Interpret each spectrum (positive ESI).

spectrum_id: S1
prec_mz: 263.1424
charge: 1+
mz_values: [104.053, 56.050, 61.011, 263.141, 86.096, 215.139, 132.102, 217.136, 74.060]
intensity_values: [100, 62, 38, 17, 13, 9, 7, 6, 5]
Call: Assigned ions: 104.053 C4H10NS+, 86.096 C5H12N+, 61.011 C2H5S+, 56.050 C3H6N+. Likely formula C11H22N2O3S ([M+H]+, ion C11H23N2O3S+). Class: Carboxylic acids and derivatives. Observed at 3.4 min.
Possible structures for C11H22N2O3S [M+H]+ (probability): 0.42 methionylisoleucine, CCC(C)C(NC(=O)C(N)CCSC)C(=O)O | 0.17 Met-Leu, CSCCC(N)C(=O)NC(CC(C)C)C(=O)O | 0.41 none of these

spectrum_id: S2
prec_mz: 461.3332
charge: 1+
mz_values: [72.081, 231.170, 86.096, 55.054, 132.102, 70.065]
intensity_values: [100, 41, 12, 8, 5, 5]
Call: Main product ions: 231.170 C11H23N2O3+, 132.102 C6H14NO2+, 86.096 C5H12N+, 72.081 C4H10N+, 70.065 C4H8N+, 55.054 C4H7+. The ion is C22H45N4O6+. Observed at 3.3 min.
Possible structures for C11H22N2O3 [2M+H]+ (probability): 0.19 ValylIsoleucine, CCC(C)C(NC(=O)C(N)C(C)C)C(=O)O | 0.12 Valylleucine, CC(C)CC(NC(=O)C(N)C(C)C)C(=O)O | 0.69 none of these

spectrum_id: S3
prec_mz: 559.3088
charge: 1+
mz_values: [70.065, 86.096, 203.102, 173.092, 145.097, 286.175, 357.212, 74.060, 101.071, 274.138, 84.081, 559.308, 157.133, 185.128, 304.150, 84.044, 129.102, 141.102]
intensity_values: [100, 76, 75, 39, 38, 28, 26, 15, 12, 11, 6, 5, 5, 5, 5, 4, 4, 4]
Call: Assigned ions: 286.175 C13H24N3O4+, 203.102 C8H15N2O4+, 173.092 C7H13N2O3+, 145.097 C6H13N2O2+, 86.096 C5H12N+, 70.065 C4H8N+. Likely formula C24H42N6O9 ([M+H]+, ion C24H43N6O9+). Observed at 3.4 min.
Possible structures for C24H42N6O9 [M+H]+ (probability): 0.11 CC(C)CC(NC(=O)C(C)NC(=O)C(N)C(C)O)C(=O)NC(C)C(=O)N1CCCC1C(=O)NC(CO)C(=O)O (in silico) | 0.89 none of these

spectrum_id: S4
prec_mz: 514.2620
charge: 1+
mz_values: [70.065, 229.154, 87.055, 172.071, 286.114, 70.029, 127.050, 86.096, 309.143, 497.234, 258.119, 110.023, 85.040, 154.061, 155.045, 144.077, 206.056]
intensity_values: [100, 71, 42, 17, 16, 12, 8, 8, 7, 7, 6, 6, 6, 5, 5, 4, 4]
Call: Fragments: 229.154 C11H21N2O3+, 172.071 C6H10N3O3+, 87.055 C3H7N2O+, 70.065 C4H8N+. Likely formula C21H35N7O8 ([M+H]+, ion C21H36N7O8+). Observed at 3.4 min.

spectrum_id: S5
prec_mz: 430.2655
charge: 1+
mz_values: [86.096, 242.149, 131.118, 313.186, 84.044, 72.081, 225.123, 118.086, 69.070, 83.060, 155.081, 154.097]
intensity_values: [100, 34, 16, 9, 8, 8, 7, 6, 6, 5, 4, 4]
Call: Peaks explained: 313.186 C14H25N4O4+, 242.149 C11H20N3O3+, 131.118 C6H15N2O+, 86.096 C5H12N+. Likely formula C19H35N5O6 ([M+H]+, ion C19H36N5O6+). Observed at 3.5 min.
Possible structures for C19H35N5O6 [M+H]+ (probability): 0.24 CC(C)CC(N)C(=O)NC(CCC(N)=O)C(=O)NC(C)C(=O)NC(C(=O)O)C(C)C | 0.15 CCC(C)C(N)C(=O)NC(CCC(N)=O)C(=O)NC(C)C(=O)NC(C(=O)O)C(C)C (in silico) | 0.61 none of these

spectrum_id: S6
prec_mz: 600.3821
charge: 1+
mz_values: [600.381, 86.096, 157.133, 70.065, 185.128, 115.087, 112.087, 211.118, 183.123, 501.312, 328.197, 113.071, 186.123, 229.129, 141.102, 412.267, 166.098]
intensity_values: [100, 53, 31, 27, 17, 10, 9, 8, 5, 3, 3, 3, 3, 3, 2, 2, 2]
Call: Fragment formulas: 185.128 C9H17N2O2+, 157.133 C8H17N2O+, 86.096 C5H12N+, 70.065 C4H8N+. Likely formula C26H49N9O7 ([M+H]+, ion C26H50N9O7+). Observed at 3.3 min.

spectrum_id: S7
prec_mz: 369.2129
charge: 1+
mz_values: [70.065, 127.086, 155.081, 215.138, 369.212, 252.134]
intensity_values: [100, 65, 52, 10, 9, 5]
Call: Assigned ions: 252.134 C12H18N3O3+, 215.138 C10H19N2O3+, 155.081 C7H11N2O2+, 127.086 C6H11N2O+, 70.065 C4H8N+. Likely formula C17H28N4O5 ([M+H]+, ion C17H29N4O5+). Observed at 3.3 min.
Possible structures for C17H28N4O5 [M+H]+ (probability): 0.22 CC(C)C(NC(=O)C1CCCN1C(=O)C1CCCN1C(=O)CN)C(=O)O (in silico) | 0.78 none of these

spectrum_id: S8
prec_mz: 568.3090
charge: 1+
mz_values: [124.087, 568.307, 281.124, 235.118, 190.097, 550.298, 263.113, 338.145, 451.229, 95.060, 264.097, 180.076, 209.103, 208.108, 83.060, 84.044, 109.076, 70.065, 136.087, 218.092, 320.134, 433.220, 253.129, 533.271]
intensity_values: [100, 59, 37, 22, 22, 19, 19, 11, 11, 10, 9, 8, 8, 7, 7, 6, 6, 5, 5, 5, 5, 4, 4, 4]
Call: Peaks explained: 550.298 C25H40N7O7+, 190.097 C10H12N3O+, 124.087 C6H10N3+. Likely formula C25H41N7O8 ([M+H]+, ion C25H42N7O8+). Class: Polypeptides. Observed at 3.3 min.

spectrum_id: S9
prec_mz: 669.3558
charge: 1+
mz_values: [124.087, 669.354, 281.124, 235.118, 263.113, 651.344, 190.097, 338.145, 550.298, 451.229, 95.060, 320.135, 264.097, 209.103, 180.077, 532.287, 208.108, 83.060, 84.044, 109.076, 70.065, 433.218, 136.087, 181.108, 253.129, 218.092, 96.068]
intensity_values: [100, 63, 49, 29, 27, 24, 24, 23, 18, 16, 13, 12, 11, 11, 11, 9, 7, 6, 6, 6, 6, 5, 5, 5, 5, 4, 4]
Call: Fragments: 651.344 C29H47N8O9+, 190.097 C10H12N3O+, 124.087 C6H10N3+. Likely formula C29H48N8O10 ([M+H]+, ion C29H49N8O10+). Observed at 3.3 min.

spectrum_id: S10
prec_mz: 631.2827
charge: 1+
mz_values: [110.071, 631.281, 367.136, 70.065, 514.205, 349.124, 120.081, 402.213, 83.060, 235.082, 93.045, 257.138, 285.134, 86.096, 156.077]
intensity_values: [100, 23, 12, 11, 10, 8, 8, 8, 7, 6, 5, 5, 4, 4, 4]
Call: Fragment formulas: 367.136 C14H19N6O6+, 110.071 C5H8N3+, 70.065 C4H8N+. Likely formula C28H38N8O9 ([M+H]+, ion C28H39N8O9+). Observed at 3.4 min.
Possible structures for C28H38N8O9 [M+H]+ (probability): 0.21 CC(C)C(NC(=O)C(Cc1ccccc1)NC(=O)C(Cc1cnc[nH]1)NC(=O)C(CC(=O)O)NC(=O)C(N)CC(N)=O)C(=O)O (in silico) | 0.79 none of these

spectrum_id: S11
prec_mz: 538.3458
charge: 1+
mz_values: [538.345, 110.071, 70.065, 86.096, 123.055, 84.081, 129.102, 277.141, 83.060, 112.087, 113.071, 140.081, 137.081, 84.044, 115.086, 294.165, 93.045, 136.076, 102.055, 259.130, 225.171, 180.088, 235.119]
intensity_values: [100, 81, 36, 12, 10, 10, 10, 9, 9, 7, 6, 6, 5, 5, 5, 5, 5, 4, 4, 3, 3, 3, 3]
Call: Fragments: 129.102 C6H13N2O+, 123.055 C6H7N2O+, 110.071 C5H8N3+, 86.096 C5H12N+, 84.081 C5H10N+, 70.065 C4H8N+. Likely formula C24H43N9O5 ([M+H]+, ion C24H44N9O5+). Observed at 3.3 min.

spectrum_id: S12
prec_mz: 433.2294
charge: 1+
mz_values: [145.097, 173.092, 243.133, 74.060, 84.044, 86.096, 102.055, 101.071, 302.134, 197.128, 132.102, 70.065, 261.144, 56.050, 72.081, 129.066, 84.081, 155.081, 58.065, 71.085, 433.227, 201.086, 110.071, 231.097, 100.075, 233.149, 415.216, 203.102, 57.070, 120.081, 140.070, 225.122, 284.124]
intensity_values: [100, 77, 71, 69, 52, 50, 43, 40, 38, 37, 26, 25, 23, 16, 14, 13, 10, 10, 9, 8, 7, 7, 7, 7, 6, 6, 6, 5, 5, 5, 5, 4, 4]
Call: Peaks explained: 243.133 C11H19N2O4+, 173.092 C7H13N2O3+, 145.097 C6H13N2O2+, 74.060 C3H8NO+. Likely formula C18H32N4O8 ([M+H]+, ion C18H33N4O8+). Observed at 3.4 min.

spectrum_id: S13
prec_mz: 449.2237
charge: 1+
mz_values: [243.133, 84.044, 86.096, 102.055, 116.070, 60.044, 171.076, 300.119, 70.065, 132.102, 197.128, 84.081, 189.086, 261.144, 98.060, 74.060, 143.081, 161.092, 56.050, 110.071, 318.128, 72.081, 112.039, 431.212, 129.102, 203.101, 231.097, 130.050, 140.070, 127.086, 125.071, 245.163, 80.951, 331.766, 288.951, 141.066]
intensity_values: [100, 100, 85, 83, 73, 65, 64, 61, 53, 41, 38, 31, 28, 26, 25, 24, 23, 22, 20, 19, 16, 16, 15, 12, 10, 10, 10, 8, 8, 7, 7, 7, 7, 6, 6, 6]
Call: Assigned ions: 243.133 C11H19N2O4+, 116.070 C5H10NO2+, 102.055 C4H8NO2+, 86.096 C5H12N+, 84.044 C4H6NO+, 60.044 C2H6NO+. Likely formula C18H32N4O9 ([M+H]+, ion C18H33N4O9+). Observed at 3.4 min.
Possible structures for C18H32N4O9 [M+H]+ (probability): 0.12 CC(C)CC(NC(=O)C(CCC(=O)O)NC(=O)C(NC(=O)C(N)CO)C(C)O)C(=O)O (in silico) | 0.03 CCC(C)C(NC(=O)C(CCC(=O)O)NC(=O)C(NC(=O)C(N)CO)C(C)O)C(=O)O (in silico) | 0.85 none of these

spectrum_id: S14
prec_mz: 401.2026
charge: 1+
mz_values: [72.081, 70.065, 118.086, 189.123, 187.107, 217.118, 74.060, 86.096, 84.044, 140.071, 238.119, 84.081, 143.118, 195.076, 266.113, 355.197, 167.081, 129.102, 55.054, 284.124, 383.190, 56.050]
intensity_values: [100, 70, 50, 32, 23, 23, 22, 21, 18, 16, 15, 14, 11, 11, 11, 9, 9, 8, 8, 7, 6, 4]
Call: Fragment formulas: 118.086 C5H12NO2+, 72.081 C4H10N+, 70.065 C4H8N+. The ion is C17H29N4O7+. Observed at 3.4 min.

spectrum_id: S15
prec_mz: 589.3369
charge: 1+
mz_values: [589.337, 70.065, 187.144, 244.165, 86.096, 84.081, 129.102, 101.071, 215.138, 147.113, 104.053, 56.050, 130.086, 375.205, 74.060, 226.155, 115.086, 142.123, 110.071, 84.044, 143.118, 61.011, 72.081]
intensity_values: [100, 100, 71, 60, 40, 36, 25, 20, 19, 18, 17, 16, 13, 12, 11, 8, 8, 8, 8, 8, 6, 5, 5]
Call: Peaks explained: 187.144 C9H19N2O2+, 70.065 C4H8N+. Likely formula C26H48N6O7S ([M+H]+, ion C26H49N6O7S+). Observed at 3.3 min.

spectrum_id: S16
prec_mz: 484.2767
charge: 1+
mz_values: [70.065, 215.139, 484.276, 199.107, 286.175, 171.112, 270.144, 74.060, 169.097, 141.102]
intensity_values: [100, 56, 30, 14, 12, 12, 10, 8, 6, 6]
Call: Likely formula C22H37N5O7 ([M+H]+, ion C22H38N5O7+). Observed at 3.5 min.
Possible structures for C22H37N5O7 [M+H]+ (probability): 0.22 CC(NC(=O)C1CCCN1C(=O)C(N)C(C)O)C(=O)N1CCCC1C(=O)NC(C(=O)O)C(C)C (in silico) | 0.78 none of these

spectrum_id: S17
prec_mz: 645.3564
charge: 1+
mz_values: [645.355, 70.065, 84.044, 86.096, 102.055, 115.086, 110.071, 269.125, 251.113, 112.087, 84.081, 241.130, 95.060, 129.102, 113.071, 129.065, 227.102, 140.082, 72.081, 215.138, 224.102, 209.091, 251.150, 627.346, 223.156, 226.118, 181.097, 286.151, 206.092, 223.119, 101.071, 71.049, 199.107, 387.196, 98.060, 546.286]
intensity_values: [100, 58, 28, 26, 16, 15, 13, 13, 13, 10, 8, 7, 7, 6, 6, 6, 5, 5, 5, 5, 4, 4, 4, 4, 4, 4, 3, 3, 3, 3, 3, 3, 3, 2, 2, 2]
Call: Assigned ions: 102.055 C4H8NO2+, 86.096 C5H12N+, 84.044 C4H6NO+, 70.065 C4H8N+. Likely formula C27H48N8O10 ([M+H]+, ion C27H49N8O10+). Class: Polypeptides. Observed at 3.4 min.

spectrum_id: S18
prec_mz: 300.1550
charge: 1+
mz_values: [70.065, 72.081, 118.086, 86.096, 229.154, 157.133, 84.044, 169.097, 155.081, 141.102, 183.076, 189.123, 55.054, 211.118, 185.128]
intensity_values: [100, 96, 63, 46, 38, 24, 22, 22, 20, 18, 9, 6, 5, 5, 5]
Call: Assigned ions: 118.086 C5H12NO2+, 86.096 C5H12N+, 72.081 C4H10N+, 70.065 C4H8N+. The ion is C13H22N3O5+. Observed at 3.3 min.

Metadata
Species: Homo sapiens
Instrument: Q Exactive
Treatment: before Trikafta
Clinical group: cystic fibrosis
Study: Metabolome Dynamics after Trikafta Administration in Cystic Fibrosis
